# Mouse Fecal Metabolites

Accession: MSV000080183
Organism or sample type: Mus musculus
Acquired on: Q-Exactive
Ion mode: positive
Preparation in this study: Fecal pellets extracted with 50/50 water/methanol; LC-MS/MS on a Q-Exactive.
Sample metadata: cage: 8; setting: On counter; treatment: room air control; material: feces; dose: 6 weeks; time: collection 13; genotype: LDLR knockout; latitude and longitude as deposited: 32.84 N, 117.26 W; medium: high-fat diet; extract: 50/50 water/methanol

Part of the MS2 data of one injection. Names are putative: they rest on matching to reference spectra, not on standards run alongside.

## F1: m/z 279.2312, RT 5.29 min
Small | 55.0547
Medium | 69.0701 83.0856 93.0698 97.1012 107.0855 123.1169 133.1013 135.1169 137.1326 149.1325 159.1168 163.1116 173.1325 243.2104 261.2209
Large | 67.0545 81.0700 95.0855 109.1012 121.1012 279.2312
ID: Ion formula C18H31O2+; adduct and structure open.
Peak formulas, by exact mass: 55.0547 = C4H7+; 67.0545 = C5H7+; 69.0701 = C5H9+; 81.0700 = C6H9+; 83.0856 = C6H11+; 93.0698 = C7H9+; 95.0855 = C7H11+; 97.1012 = C7H13+; 107.0855 = C8H11+; 109.1012 = C8H13+; 121.1012 = C9H13+; 123.1169 = C9H15+; 133.1013 = C10H13+; 135.1169 = C10H15+; 137.1326 = C10H17+; 149.1325 = C11H17+; 163.1116 = C11H15O+; 243.2104 = C18H27+ (loss of 2 H2O); 261.2209 = C18H29O+ (loss of H2O); 279.2312 = C18H31O2+ (precursor)

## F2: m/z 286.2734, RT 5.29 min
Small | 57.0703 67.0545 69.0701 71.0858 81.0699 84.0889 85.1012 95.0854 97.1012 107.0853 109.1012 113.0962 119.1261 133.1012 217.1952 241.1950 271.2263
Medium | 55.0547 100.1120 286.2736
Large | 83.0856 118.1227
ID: Likely formula C17H35NO2 ([M+H]+, ion C17H36NO2+).
Peak formulas, by exact mass: 55.0547 = C4H7+; 57.0703 = C4H9+; 83.0856 = C6H11+; 85.1012 = C6H13+; 95.0854 = C7H11+; 100.1120 = C6H14N+; 113.0962 = C7H13O+; 118.1227 = C6H16NO+; 286.2736 = C17H36NO2+ (precursor)
Possible structures for C17H35NO2 [M+H]+ (probability): CCCCCCCCCCC(=O)NC(CO)CCCC (in silico): 0.12; none of these: 0.88

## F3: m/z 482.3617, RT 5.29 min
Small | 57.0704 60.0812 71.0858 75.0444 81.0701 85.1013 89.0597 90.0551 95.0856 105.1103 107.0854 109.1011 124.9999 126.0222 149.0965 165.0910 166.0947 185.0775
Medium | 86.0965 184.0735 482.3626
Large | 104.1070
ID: [M+H]+ of LPC O-16:0, C24H52NO6P; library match, given at the level the spectrum supports.
Peak formulas, by exact mass: 57.0704 = C4H9+; 60.0812 = C3H10N+; 71.0858 = C5H11+; 75.0444 = C3H7O2+; 85.1013 = C6H13+; 86.0965 = C5H12N+; 104.1070 = C5H14NO+; 124.9999 = C2H6O4P+; 184.0735 = C5H15NO4P+; 482.3626 = C24H53NO6P+ (precursor)
